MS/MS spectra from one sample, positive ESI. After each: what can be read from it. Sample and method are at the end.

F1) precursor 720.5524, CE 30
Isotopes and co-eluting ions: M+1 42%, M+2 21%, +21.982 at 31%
over 60%: 184.0729 [C5H15NO4P+]
5 to 25%: 86.0961 [C5H12N+]
Annotation: The ion is C39H79NO8P+. Likely class: Glycerophospholipids. RT 19.5 min.

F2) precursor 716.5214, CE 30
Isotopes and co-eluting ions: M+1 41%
over 60%: 575.5001 [C37H67O4+]
25 to 60%: 95.0850 [C7H11+]
5 to 25%: 55.0543 [C4H7+], 67.0541 [C5H7+], 69.0698 [C5H9+], 81.0696 [C6H9+], 83.0852 [C6H11+], 93.0696 [C7H9+], 97.1011 [C7H13+], 107.0849 [C8H11+], 109.1011 [C8H13+], 111.1167 [C8H15+], 121.1008 [C9H13+], 123.1166 [C9H15+], 135.1167 [C10H15+], 149.1322 [C11H17+], 237.2202 [C16H29O+], 265.2519 [C18H33O+], 280.2625 [C18H34NO+], 311.2570 [C19H35O3+]
up to 5%: 57.0698 [C4H9+], 63.9447, 92.0101
Annotation: [M+H]+ of PE 34:2, C39H74NO8P (rule-based lipid annotation). Sum composition; the individual chains are not resolved. RT 19.4 min.

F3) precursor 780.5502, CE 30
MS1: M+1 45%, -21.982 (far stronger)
over 60%: 146.9810 [C2H5NaO4P+], 184.0726, 597.4827
25 to 60%: 86.0964 [C5H12N+]
5 to 25%: 54.9180, 55.9533, 57.0694 [C4H9+], 81.0697 [C6H9+], 92.0122, 95.0851 [C7H11+], 235.1993, 458.2320, 575.4978 [C35H68NaO4+], 610.2473, 721.4688
Annotation: Likely formula C42H80NO8P ([M+Na]+, ion C42H80NNaO8P+). RT 19.5 min.

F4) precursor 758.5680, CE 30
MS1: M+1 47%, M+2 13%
over 60%: 184.0730 [C5H15NO4P+]
5 to 25%: 86.0961 [C5H12N+]
Annotation: Fragments are those of a phosphatidylcholine. Mass fits PC 34:2, C42H80NO8P, as [M+H]+. Only the total of carbons and double bonds is known. RT 19.4 min.

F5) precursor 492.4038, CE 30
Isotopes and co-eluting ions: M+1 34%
over 60%: 102.1274
5 to 25%: 85.1009 [C6H13+]
Annotation: Ion formula probably C30H54NO4+. RT 19.4 min.

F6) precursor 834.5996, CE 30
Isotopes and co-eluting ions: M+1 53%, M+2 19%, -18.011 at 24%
over 60%: 184.0730 [C5H15NO4P+]
5 to 25%: 86.0960 [C5H12N+]
up to 5%: 92.0130
Annotation: Lipid: PC 40:6 (C48H84NO8P, [M+H]+). Sum composition; the individual chains are not resolved. RT 19.5 min.

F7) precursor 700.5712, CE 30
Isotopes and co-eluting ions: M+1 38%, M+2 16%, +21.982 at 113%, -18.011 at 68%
over 60%: 264.2673 [C18H34N+]
5 to 25%: 252.2680 [C17H34N+], 282.2780 [C18H36NO+]
Annotation: Level 3: HexCer 18:1;O2/16:0 | C40H77NO8 | [M+H]+. RT 19.4 min.

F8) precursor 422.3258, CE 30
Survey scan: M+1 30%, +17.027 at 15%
over 60%: 149.0231 [C8H5O3+]
5 to 25%: 57.0700 [C4H9+], 71.0854 [C5H11+], 92.0093, 102.1278, 167.0336 [C8H7O4+]
up to 5%: 121.0464, 343.0163, 350.3802
Annotation: Likely formula C25H40O4 ([M+NH4]+, ion C25H44NO4+). Likely class: Benzene and substituted derivatives. RT 19.5 min.

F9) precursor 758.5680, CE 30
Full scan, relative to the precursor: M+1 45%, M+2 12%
over 60%: 184.0730 [C5H15NO4P+]
5 to 25%: 86.0964 [C5H12N+]
Annotation: [M+H]+ of PC 34:2, C42H80NO8P. RT 19.6 min.

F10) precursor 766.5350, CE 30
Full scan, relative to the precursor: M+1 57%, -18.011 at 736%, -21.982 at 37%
over 60%: 184.0729 [C5H15NO4P+], 339.2890 [C21H39O3+]
25 to 60%: 67.0541 [C5H7+], 625.5220
5 to 25%: 55.0542 [C4H7+], 57.0698 [C4H9+], 69.0696 [C5H9+], 79.0540 [C6H7+], 81.0694 [C6H9+], 83.0850 [C6H11+], 89.0593, 91.0543 [C7H7+], 92.0064, 92.0123, 93.0699 [C7H9+], 95.0851 [C7H11+], 97.1012 [C7H13+], 102.1277 [C6H16N+], 105.0691 [C8H9+], 109.1006 [C8H13+], 119.0856 [C9H11+], 131.0856 [C10H11+], 135.1177, 215.0560, 218.1549, 293.7417, 330.2800, 700.0622
Annotation: The ion is C43H77NO8P+. Likely class: Glycerophospholipids. RT 19.4 min.

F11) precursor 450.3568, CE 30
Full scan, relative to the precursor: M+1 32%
over 60%: 60.0807 [C3H10N+]
5 to 25%: 149.0227 [C8H5O3+]
Annotation: The ion is C27H48NO4+. RT 19.4 min.

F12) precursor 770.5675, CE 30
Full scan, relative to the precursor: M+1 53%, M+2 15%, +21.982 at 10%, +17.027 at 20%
over 60%: 184.0729 [C5H15NO4P+]
5 to 25%: 86.0961 [C5H12N+]
up to 5%: 164.0076
Annotation: The ion is C43H81NO8P+. Likely class: Glycerophospholipids. RT 19.4 min.

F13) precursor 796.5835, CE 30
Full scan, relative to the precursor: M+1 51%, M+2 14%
over 60%: 184.0730 [C5H15NO4P+]
5 to 25%: 86.0963 [C5H12N+]
Annotation: The ion is C45H83NO8P+. RT 19.5 min.

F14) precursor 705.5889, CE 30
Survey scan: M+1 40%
over 60%: 184.0730 [C5H15NO4P+]
5 to 25%: 86.0961 [C5H12N+]
Annotation: Lipid: SM 34:0;O2 (C39H81N2O6P, [M+H]+). Only the total of carbons and double bonds is known. RT 19.4 min.

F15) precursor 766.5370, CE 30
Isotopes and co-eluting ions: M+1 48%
over 60%: 339.2894 [C21H39O3+], 625.5189 [C41H69O4+]
25 to 60%: 57.0701 [C4H9+], 67.0541 [C5H7+], 69.0698 [C5H9+], 81.0697 [C6H9+], 83.0854 [C6H11+], 91.0541 [C7H7+], 93.0696 [C7H9+], 95.0854 [C7H11+], 119.0852 [C9H11+], 184.0729 [C5H15NO4P+]
5 to 25%: 55.0543 [C4H7+], 71.0854 [C5H11+], 79.0541 [C6H7+], 85.1011 [C6H13+], 92.0105, 97.1012 [C7H13+], 105.0694 [C8H9+], 107.0853 [C8H11+], 109.1011 [C8H13+], 117.0695 [C9H9+], 121.1010 [C9H13+], 123.1162 [C9H15+], 131.0849 [C10H11+], 133.1012 [C10H13+], 135.1167 [C10H15+], 203.1790 [C15H23+]
Annotation: The ion is C43H77NO8P+. Likely class: Glycerophospholipids. RT 19.5 min.

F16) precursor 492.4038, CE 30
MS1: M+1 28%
over 60%: 102.1274
5 to 25%: 85.1008 [C6H13+]
Annotation: Ion formula probably C30H54NO4+. RT 19.5 min.

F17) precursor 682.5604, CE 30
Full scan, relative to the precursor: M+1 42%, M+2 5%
over 60%: 264.2672 [C18H34N+]
5 to 25%: 92.0065, 92.0130, 252.2689 [C17H34N+], 282.2778 [C18H36NO+], 328.2664
up to 5%: 182.1531 [C11H20NO+], 289.0023, 384.4091
Annotation: [M+H-H2O]+ of HexCer 34:1;O2, C40H77NO8. RT 19.5 min.

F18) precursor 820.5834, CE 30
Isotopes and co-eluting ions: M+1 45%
over 60%: 184.0728 [C5H15NO4P+]
5 to 25%: 86.0962 [C5H12N+], 92.0111
up to 5%: 124.9993 [C2H6O4P+]
Annotation: The ion is C47H83NO8P+. RT 19.5 min.

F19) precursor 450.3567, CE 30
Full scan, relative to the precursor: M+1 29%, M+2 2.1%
over 60%: 60.0809 [C3H10N+]
5 to 25%: 149.0226 [C8H5O3+]
Annotation: The ion is C27H48NO4+. RT 19.5 min.

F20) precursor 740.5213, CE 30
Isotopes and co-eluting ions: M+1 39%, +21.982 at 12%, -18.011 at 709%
over 60%: 184.0727 [C5H15NO4P+], 313.2735 [C19H37O3+], 599.4998 [C39H67O4+]
25 to 60%: 57.0698 [C4H9+], 71.0855 [C5H11+], 95.0852 [C7H11+]
5 to 25%: 55.0543 [C4H7+], 67.0541 [C5H7+], 79.0541 [C6H7+], 81.0698 [C6H9+], 83.0854 [C6H11+], 85.1006 [C6H13+], 86.0963 [C5H12N+], 91.0541 [C7H7+], 92.0108, 93.0697 [C7H9+], 105.0696 [C8H9+], 107.0853 [C8H11+], 109.1008 [C8H13+], 117.0693 [C9H9+], 119.0855 [C9H11+], 120.9662, 133.1011 [C10H13+], 135.1163 [C10H15+], 145.1020, 203.1785 [C15H23+], 330.2781 [C22H36NO+], 367.2832 [C22H39O4+]
Annotation: The ion is C41H75NO8P+. Likely class: Glycerophospholipids. RT 19.4 min.

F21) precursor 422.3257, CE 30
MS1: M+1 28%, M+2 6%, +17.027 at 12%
over 60%: 149.0227 [C8H5O3+]
5 to 25%: 57.0702 [C4H9+], 71.0854 [C5H11+], 167.0339 [C8H7O4+]
Annotation: Likely formula C25H40O4 ([M+NH4]+, ion C25H44NO4+). RT 19.3 min.

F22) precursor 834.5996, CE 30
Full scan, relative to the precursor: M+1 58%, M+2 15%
over 60%: 184.0728 [C5H15NO4P+]
5 to 25%: 86.0962 [C5H12N+], 92.0088
Annotation: Fragments are those of a phosphatidylcholine. Mass fits PC 40:6, C48H84NO8P, as [M+H]+. RT 19.4 min.

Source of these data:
Organism or sample type: Mus musculus
Instrument: Thermo Q Exactive Orbitrap
Sample: strain: 3T3-L1; treatment: even-chain fatty acid mix (FA 16:0, FA 16:1(9Z)); time: 96 h; dose: 100 uM; genotype: wild type; material: differentiated adipocytes (cultured cells)
Study: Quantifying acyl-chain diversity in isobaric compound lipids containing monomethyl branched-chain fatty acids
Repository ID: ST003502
